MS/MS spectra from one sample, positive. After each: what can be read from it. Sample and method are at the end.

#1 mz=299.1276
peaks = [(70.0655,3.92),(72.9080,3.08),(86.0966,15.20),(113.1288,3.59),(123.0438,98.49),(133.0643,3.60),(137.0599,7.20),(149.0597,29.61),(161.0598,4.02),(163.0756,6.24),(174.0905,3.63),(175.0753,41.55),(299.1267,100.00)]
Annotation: Ion C18H19O4+; neutral C18H18O4, RDBE 10; structure open. RT = 2.5 min.
Annotated peaks: 299.1267 C18H19O4+ (precursor) | 175.0753 C11H11O2+ | 163.0756 C10H11O2+ | 161.0598 C10H9O2+ | 149.0597 C9H9O2+ | 137.0599 C8H9O2+ | 123.0438 C7H7O2+

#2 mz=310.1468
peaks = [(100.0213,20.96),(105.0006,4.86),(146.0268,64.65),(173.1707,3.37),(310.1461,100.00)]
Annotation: C16H24NO3S+; most likely C16H23NO3S as [M+H]+. No structure assigned. Likely class: Carboxylic acids and derivatives. (p = 0.98). RT = 2.0 min.
Annotated peaks: 310.1461 C16H24NO3S+ (precursor) | 146.0268 C5H8NO2S+ | 105.0006 C3H5O2S+ | 100.0213 C4H6NS+
Structure candidates for C16H23NO3S [M+H]+, most likely first: CCC(C)(C)c1ccc(OCC2NC(C(=O)O)CS2)cc1 0.16 | Cc1ccc(C(C)(C)C)c(OCC2NC(C(=O)O)CS2)c1 0.04 | none of these 0.80

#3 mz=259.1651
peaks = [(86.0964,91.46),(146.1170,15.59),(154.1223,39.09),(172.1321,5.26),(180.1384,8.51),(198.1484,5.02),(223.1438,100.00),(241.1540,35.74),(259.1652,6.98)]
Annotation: The ion is C12H23N2O4+. (p = 0.99). RT = 3.1 min.
Annotated peaks: 259.1652 C12H23N2O4+ (precursor) | 241.1540 C12H21N2O3+ (H2O lost) | 223.1438 C12H19N2O2+ (2 H2O lost) | 198.1484 C11H20NO2+ (CH3NO2 lost) | 180.1384 C11H18NO+ (CH5NO3 lost) | 172.1321 C9H18NO2+ (C3H5NO2 lost) | 154.1223 C9H16NO+ | 146.1170 C7H16NO2+ | 86.0964 C5H12N+

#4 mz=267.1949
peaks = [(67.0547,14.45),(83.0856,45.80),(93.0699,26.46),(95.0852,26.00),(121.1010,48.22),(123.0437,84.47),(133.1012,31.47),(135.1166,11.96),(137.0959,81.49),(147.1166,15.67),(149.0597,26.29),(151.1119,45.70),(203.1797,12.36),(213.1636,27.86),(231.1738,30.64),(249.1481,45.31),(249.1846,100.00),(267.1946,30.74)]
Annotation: The ion is C16H27O3+. (p = 1.00). RT = 4.5 min.
Annotated peaks: 267.1946 C16H27O3+ (precursor) | 249.1846 C16H25O2+ (H2O lost) | 231.1738 C16H23O+ (2 H2O lost) | 213.1636 C16H21+ (3 H2O lost) | 203.1797 C15H23+ (CH2O2 + H2O lost) | 151.1119 C10H15O+ | 147.1166 C11H15+ | 137.0959 C9H13O+ | 135.1166 C10H15+ | 133.1012 C10H13+ | 123.0437 C7H7O2+ | 121.1010 C9H13+ | 95.0852 C7H11+ | 93.0699 C7H9+ | 83.0856 C6H11+ | 67.0547 C5H7+

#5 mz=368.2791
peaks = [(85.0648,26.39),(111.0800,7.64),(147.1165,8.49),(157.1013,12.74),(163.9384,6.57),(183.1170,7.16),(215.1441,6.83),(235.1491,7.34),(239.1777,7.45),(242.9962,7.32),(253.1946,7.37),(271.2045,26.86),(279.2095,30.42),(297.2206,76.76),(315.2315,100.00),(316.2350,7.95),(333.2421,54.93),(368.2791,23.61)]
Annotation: C21H38NO4+; most likely C21H34O4 as [M+NH4]+. No structure assigned. Likely class: Steroids and steroid derivatives. (p = 1.00). RT = 4.1 min.
Annotated peaks: 368.2791 C21H38NO4+ (precursor) | 333.2421 C21H33O3+ (H2O + NH3 lost) | 315.2315 C21H31O2+ (2 H2O + NH3 lost) | 297.2206 C21H29O+ (H9NO3 lost) | 279.2095 C21H27+ (H11NO4 lost) | 271.2045 C19H27O+ (C2H11NO3 lost) | 253.1946 C19H25+ | 183.1170 C14H15+ | 157.1013 C12H13+ | 147.1165 C11H15+ | 111.0800 C7H11O+ | 85.0648 C5H9O+
Structure candidates for C21H34O4 [M+NH4]+, most likely first: Tetrahydrocorticosterone, CC12CC(O)C3C(CCC4CC(O)CCC43C)C1CCC2C(=O)CO 0.39 | CC(=O)C1CCC2C3CC(O)C4CC(O)CCC4(C)C3C(O)CC12C 0.10 | CC(=O)C1CCC2C3CCC4(O)CC(O)CCC4(C)C3C(O)CC12C 0.07 | CC(=O)C1CCC2C3CCC4CC(O)CC(O)C4(C)C3C(O)CC12C 0.06 | 3alpha,11beta,17alpha-Trihydroxy-5beta-pregnan-20-one, CC(=O)C1(O)CCC2C3CCC4CC(O)CCC4(C)C3C(O)CC21C 0.06 | none of these 0.32

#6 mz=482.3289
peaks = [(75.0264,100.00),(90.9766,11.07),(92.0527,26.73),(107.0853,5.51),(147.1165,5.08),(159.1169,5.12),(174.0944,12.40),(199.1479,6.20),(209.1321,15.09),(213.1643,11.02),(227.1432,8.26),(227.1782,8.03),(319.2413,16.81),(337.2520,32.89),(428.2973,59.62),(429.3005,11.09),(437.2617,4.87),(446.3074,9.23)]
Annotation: C27H48NO4S+; most likely C27H47NO4S as [M+H]+. No structure assigned. Likely class: Steroids and steroid derivatives. (p = 0.97). RT = 5.1 min.
Annotated peaks: 446.3074 C27H44NO2S+ (2 H2O lost) | 428.2973 C27H42NOS+ (3 H2O lost) | 337.2520 C24H33O+ | 319.2413 C24H31+ | 227.1782 C17H23+ | 227.1432 C16H19O+ | 213.1643 C16H21+ | 209.1321 C16H17+ | 199.1479 C15H19+ | 174.0944 C8H16NOS+ | 159.1169 C12H15+ | 147.1165 C11H15+ | 107.0853 C8H11+ | 92.0527 C3H10NS+ | 75.0264 C3H7S+
Structure candidates for C27H47NO4S [M+H]+, most likely first: CSCCNC(=O)CCC(C)C1CCC2C3C(O)CC4CC(O)CCC4(C)C3CC(O)C12C 0.45 | CSCCNC(=O)CCC(C)C1CCC2C3C(O)C(O)C4CC(O)CCC4(C)C3CCC12C 0.14 | CSCCNC(=O)CCC(C)C1C(O)CC2C3C(O)CC4CC(O)CCC4(C)C3CCC21C (in silico) 0.03 | none of these 0.38

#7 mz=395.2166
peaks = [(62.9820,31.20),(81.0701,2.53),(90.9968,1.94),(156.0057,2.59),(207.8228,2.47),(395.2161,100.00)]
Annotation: Unassigned. RT = 5.1 min

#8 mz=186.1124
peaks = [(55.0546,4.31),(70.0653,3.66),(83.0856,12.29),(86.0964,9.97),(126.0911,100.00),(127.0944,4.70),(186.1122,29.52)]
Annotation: The ion is C9H16NO3+. (p = 0.99). RT = 2.7 min.
Annotated peaks: 186.1122 C9H16NO3+ (precursor) | 126.0911 C7H12NO+ (C2H4O2 lost) | 86.0964 C5H12N+ | 83.0856 C6H11+ | 55.0546 C4H7+

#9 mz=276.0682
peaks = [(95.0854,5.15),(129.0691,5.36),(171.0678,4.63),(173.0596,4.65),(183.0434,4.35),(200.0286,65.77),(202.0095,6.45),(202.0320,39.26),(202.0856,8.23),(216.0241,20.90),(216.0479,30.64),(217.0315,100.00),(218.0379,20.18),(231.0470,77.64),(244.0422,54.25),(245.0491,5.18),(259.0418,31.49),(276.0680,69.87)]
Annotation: The ion is C14H14NO3S+. (p = 0.97). RT = 4.2 min.
Annotated peaks: 276.0680 C14H14NO3S+ (precursor) | 259.0418 C14H11O3S+ (NH3 lost) | 244.0422 C13H10NO2S+ (CH4O lost) | 231.0470 C13H11O2S+ (CH3NO lost) | 217.0315 C12H9O2S+ (C2H5NO lost) | 216.0479 C12H10NOS+ (C2H4O2 lost) | 216.0241 C12H8O2S+• | 202.0856 C12H12NO2+ (C2H2OS lost) | 202.0320 C11H8NOS+ (C3H6O2 lost) | 200.0286 C12H8OS+• | 183.0434 C12H7O2+ (C2H7NOS lost) | 173.0596 C11H9O2+ | 129.0691 C10H9+

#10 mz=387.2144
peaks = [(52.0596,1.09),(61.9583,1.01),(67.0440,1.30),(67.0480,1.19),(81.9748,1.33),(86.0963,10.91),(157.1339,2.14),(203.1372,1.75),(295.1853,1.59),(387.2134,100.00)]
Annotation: Unassigned. RT = 2.9 min

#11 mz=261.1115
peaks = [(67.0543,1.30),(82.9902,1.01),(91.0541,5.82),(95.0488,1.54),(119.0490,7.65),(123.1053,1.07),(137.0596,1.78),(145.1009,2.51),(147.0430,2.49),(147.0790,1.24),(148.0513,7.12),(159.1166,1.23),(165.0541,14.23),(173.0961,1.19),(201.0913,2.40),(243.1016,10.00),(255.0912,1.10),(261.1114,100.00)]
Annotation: The ion is C15H17O4+. (p = 0.99). RT = 4.2 min.
Annotated peaks: 261.1114 C15H17O4+ (precursor) | 243.1016 C15H15O3+ (H2O lost) | 201.0913 C13H13O2+ (C2H4O2 lost) | 173.0961 C12H13O+ (C3H4O3 lost) | 165.0541 C9H9O3+ (C6H8O lost) | 159.1166 C12H15+ | 148.0513 C9H8O2+• | 147.0430 C9H7O2+ | 145.1009 C11H13+ | 137.0596 C8H9O2+ | 119.0490 C8H7O+ | 95.0488 C6H7O+ | 91.0541 C7H7+ | 67.0543 C5H7+

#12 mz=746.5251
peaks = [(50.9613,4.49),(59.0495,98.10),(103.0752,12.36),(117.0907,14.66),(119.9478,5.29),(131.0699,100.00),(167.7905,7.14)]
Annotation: C36H76NO14+; most likely C36H72O14 as [M+NH4]+. No structure assigned. Likely class: Organooxygen compounds. (p = 0.94). RT = 5.9 min.
Annotated peaks: 131.0699 C6H11O3+ | 117.0907 C6H13O2+ | 103.0752 C5H11O2+ | 59.0495 C3H7O+
Structure candidates for C36H72O14 [M+NH4]+, most likely first: CC(O)COC(C)COC(C)COC(C)COC(C)COC(C)COC(C)COC(C)COC(C)COC(C)COC(C)COCCC(=O)O 0.16 | none of these 0.84

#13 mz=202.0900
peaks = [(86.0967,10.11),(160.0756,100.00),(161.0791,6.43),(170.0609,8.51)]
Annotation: Unknown. RT = 2.5 min

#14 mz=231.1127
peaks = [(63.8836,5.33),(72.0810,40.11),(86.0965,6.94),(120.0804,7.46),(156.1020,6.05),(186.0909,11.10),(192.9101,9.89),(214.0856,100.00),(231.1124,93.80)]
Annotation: C13H15N2O2+; most likely C13H14N2O2 as [M+H]+. No structure assigned. (p = 0.94). RT = 2.1 min.
Annotated peaks: 231.1124 C13H15N2O2+ (precursor) | 214.0856 C13H12NO2+ (NH3 lost) | 186.0909 C12H12NO+ (CH3NO lost) | 120.0804 C8H10N+ | 72.0810 C4H10N+

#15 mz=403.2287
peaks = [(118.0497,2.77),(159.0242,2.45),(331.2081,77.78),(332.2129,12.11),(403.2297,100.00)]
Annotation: C18H36NaO8+; most likely C18H36O8 as [M+Na]+. No structure assigned. Likely class: Carboxylic acids and derivatives. (p = 0.96). RT = 3.9 min.
Annotated peaks: 403.2297 C18H36NaO8+ (precursor) | 331.2081 C15H32NaO6+ (C3H4O2 lost)
Structure candidates for C18H36O8 [M+Na]+, most likely first: CCC(C)COCCOCCOCCOCCOCCOCCC(=O)O 0.30 | CCCCCOCCOCCOCCOCCOCCOCCC(=O)O 0.30 | none of these 0.40

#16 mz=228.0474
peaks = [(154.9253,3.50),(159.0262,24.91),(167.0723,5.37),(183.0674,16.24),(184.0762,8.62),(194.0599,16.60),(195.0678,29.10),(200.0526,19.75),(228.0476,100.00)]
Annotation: The ion is C13H10NOS+. (p = 1.00). RT = 5.6 min.
Annotated peaks: 228.0476 C13H10NOS+ (precursor) | 200.0526 C12H10NS+ (CO lost) | 195.0678 C13H9NO+• | 194.0599 C13H8NO+ (H2S lost) | 184.0762 C12H10NO+ (CS lost) | 183.0674 C12H9NO+• | 167.0723 C12H9N+• | 159.0262 C10H7S+ (C3H3NO lost)

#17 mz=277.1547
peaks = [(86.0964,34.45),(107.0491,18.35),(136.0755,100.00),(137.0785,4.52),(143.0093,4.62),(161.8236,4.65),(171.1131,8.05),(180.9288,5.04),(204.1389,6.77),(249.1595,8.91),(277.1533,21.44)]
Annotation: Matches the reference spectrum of Cyclo(Tyr-Leu). Formula C15H20N2O3, ion [M+H]+, structure CC(C)CC1NC(=O)C(Cc2ccc(O)cc2)NC1=O. No standard was run, so an isomer is possible. (Organic acids and derivatives > Carboxylic acids and derivatives). RT = 2.4 min.
Annotated peaks: 277.1533 C15H21N2O3+ (precursor) | 249.1595 C14H21N2O2+ (CO lost) | 171.1131 C8H15N2O2+ | 136.0755 C8H10NO+ | 107.0491 C7H7O+ | 86.0964 C5H12N+

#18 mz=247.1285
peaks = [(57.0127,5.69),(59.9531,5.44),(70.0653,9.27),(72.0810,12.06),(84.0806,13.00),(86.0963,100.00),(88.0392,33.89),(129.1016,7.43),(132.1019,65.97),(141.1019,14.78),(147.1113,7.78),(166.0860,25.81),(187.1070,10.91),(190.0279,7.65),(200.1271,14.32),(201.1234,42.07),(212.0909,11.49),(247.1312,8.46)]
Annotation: Tentative: aspartylleucine (C10H18N2O5, [M+H]+), N(C(=O)C(N)CC(=O)O)C(CC(C)C)C(=O)O, or a close isomer. Class: Organic acids and derivatives > Carboxylic acids and derivatives. RT = 0.6 min.
Annotated peaks: 247.1312 C10H19N2O5+ (precursor) | 212.0909 C10H14NO4+ (H2O + NH3 lost) | 201.1234 C9H17N2O3+ (CH2O2 lost) | 187.1070 C8H15N2O3+ (C2H4O2 lost) | 166.0860 C9H12NO2+ (CH7NO3 lost) | 141.1019 C7H13N2O+ | 132.1019 C6H14NO2+ | 129.1016 C6H13N2O+ | 88.0392 C3H6NO2+ | 86.0963 C5H12N+ | 84.0806 C5H10N+ | 72.0810 C4H10N+ | 70.0653 C4H8N+

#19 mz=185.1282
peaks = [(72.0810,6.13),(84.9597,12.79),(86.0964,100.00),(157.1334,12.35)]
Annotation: The ion is C9H17N2O2+. Likely class: Carboxylic acids and derivatives. (p = 1.00). RT = 2.8 min.
Annotated peaks: 157.1334 C8H17N2O+ (CO lost) | 86.0964 C5H12N+ (C4H5NO2 lost) | 72.0810 C4H10N+

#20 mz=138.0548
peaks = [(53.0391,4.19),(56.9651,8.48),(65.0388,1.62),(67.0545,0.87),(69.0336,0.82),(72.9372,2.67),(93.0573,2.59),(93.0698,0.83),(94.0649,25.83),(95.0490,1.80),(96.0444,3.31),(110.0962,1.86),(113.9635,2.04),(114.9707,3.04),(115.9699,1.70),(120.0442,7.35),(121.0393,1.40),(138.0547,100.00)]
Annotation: The ion is C7H8NO2+. (p = 1.00). RT = 0.7 min.
Annotated peaks: 138.0547 C7H8NO2+ (precursor) | 120.0442 C7H6NO+ (H2O lost) | 96.0444 C5H6NO+ (C2H2O lost) | 95.0490 C6H7O+ (HNCO lost) | 94.0649 C6H8N+ (CO2 lost) | 93.0573 C6H7N+• | 65.0388 C5H5+ (C2H3NO2 lost) | 53.0391 C4H5+ (C3H3NO2 lost)

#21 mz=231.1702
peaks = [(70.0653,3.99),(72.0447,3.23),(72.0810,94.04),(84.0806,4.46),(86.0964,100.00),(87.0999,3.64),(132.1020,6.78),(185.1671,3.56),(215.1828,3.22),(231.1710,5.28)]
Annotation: Putatively ValylIsoleucine (C11H22N2O3, [M+H]+): NC(C(=O)NC(C(=O)O)C(C)CC)C(C)C Alternative with the same formula: Leucylvaline (CC(C)CC(N)C(=O)NC(C(=O)O)C(C)C). Belongs to Carboxylic acids and derivatives. RT = 0.9 min.
Annotated peaks: 231.1710 C11H23N2O3+ (precursor) | 132.1020 C6H14NO2+ (C5H9NO lost) | 86.0964 C5H12N+ | 84.0806 C5H10N+ | 72.0810 C4H10N+ | 70.0653 C4H8N+

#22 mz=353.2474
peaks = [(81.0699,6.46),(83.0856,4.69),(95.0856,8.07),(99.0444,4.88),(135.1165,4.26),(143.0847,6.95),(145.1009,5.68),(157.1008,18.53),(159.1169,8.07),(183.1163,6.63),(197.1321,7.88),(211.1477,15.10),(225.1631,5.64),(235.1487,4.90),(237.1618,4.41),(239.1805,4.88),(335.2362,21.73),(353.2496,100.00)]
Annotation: Not annotated. RT = 4.2 min

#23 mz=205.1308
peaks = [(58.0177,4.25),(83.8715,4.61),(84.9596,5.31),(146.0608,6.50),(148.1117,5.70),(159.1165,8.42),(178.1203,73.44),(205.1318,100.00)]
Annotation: The ion is C10H18N2NaO+. (p = 0.94). RT = 3.3 min.
Annotated peaks: 205.1318 C10H18N2NaO+ (precursor) | 178.1203 C9H17NNaO+ (HCN lost) | 148.1117 C10H14N+ (H4NNaO lost)

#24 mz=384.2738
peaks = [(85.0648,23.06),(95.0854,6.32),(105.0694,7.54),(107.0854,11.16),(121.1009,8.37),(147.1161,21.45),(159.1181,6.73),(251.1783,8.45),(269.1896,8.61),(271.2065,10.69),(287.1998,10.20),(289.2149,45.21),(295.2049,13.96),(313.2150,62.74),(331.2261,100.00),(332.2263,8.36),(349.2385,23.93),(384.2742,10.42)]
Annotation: C21H38NO5+; most likely C21H34O5 as [M+NH4]+. No structure assigned. Likely class: Steroids and steroid derivatives. (p = 0.98). RT = 4.3 min.
Annotated peaks: 384.2742 C21H38NO5+ (precursor) | 331.2261 C21H31O3+ (2 H2O + NH3 lost) | 313.2150 C21H29O2+ (H9NO3 lost) | 295.2049 C21H27O+ (H11NO4 lost) | 289.2149 C19H29O2+ (C2H9NO3 lost) | 287.1998 C19H27O2+ (C2H11NO3 lost) | 269.1896 C19H25O+ | 251.1783 C19H23+ | 147.1161 C11H15+ | 121.1009 C9H13+ | 107.0854 C8H11+ | 105.0694 C8H9+ | 95.0854 C7H11+ | 85.0648 C5H9O+
Structure candidates for C21H34O5 [M+NH4]+, most likely first: Cortolone, CC12CCC(O)CC1CCC1C2C(=O)CC2(C)C1CCC2(O)C(O)CO 0.14 | CC(=O)C1C(O)CC2C3CC(O)C4(O)CC(O)CCC4(C)C3CCC21C 0.08 | none of these 0.78

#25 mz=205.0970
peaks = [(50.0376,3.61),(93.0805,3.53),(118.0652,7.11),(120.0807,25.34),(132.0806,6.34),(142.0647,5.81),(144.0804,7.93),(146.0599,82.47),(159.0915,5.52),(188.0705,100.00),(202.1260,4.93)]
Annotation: Putatively Tryptophan (C11H12N2O2, [M+H]+): NC(Cc1c[nH]c2ccccc12)C(=O)O Ambiguous: O=C(O)CNCc1c[nH]c2ccccc12 fits too. (Indoles and derivatives). RT = 0.9 min.
Annotated peaks: 188.0705 C11H10NO2+ (NH3 lost) | 159.0915 C10H11N2+ (CH2O2 lost) | 146.0599 C9H8NO+ (C2H5NO lost) | 144.0804 C10H10N+ (CH3NO2 lost) | 142.0647 C10H8N+ (CH5NO2 lost) | 132.0806 C9H10N+ (C2H3NO2 lost) | 118.0652 C8H8N+ (C3H5NO2 lost)

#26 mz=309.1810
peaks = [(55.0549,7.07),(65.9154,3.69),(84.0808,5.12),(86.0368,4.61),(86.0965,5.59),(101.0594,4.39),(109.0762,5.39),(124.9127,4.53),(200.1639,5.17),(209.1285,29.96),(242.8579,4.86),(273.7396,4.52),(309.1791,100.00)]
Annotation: The ion is C16H25N2O4+. (p = 0.97). RT = 2.4 min.
Annotated peaks: 309.1791 C16H25N2O4+ (precursor) | 209.1285 C11H17N2O2+ | 200.1639 C11H22NO2+ | 109.0762 C6H9N2+ | 101.0594 C5H9O2+ | 86.0965 C5H12N+ | 84.0808 C5H10N+ | 55.0549 C4H7+

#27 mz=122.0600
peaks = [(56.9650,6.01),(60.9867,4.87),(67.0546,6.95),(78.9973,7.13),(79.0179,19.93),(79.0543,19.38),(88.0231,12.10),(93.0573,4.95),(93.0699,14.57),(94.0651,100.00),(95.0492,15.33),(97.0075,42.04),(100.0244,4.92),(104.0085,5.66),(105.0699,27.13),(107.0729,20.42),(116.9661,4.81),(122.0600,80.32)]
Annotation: The ion is C7H8NO+. (p = 0.95). RT = 2.6 min.
Annotated peaks: 122.0600 C7H8NO+ (precursor) | 95.0492 C6H7O+ (HCN lost) | 94.0651 C6H8N+ (CO lost) | 79.0543 C6H7+ (HNCO lost) | 79.0179 C5H3O+ (C2H5N lost) | 67.0546 C5H7+ (C2HNO lost)

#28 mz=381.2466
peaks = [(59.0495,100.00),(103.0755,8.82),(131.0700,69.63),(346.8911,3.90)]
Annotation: C18H37O8+; most likely C18H36O8 as [M+H]+. No structure assigned. Likely class: Organooxygen compounds. (p = 0.96). RT = 3.9 min.
Annotated peaks: 131.0700 C6H11O3+ | 103.0755 C5H11O2+ | 59.0495 C3H7O+
Structure candidates for C18H36O8 [M+H]+, most likely first: CC(O)COC(C)COC(C)COC(C)COC(C)COC(C)C(=O)O (in silico) 0.18 | CC(O)COC(C)COC(C)COC(C)C(=O)OC(C)COC(C)CO 0.05 | CC(O)COC(C)COC(C)COC(C)COC(C)COCCC(=O)O 0.03 | none of these 0.74

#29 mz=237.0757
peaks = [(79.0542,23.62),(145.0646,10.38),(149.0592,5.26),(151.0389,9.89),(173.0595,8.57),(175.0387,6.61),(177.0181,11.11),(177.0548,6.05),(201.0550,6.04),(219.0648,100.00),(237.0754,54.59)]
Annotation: C12H13O5+; most likely C12H12O5 as [M+H]+. No structure assigned. (p = 0.73). RT = 2.2 min.
Annotated peaks: 237.0754 C12H13O5+ (precursor) | 219.0648 C12H11O4+ (H2O lost) | 201.0550 C12H9O3+ (2 H2O lost) | 177.0548 C10H9O3+ (C2H4O2 lost) | 177.0181 C9H5O4+ (C3H8O lost) | 175.0387 C10H7O3+ (C2H6O2 lost) | 173.0595 C11H9O2+ (CH2O2 + H2O lost) | 151.0389 C8H7O3+ (C4H6O2 lost) | 149.0592 C9H9O2+ (C3H4O3 lost) | 145.0646 C10H9O+ (C2H4O4 lost) | 79.0542 C6H7+

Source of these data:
Source: Rattus
Instrument: Q Exactive
Preparation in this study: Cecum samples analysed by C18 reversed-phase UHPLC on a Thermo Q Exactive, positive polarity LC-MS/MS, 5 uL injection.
Material: cecum
Method: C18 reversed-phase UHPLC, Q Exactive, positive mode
Dataset: SEED - Rat Cecum
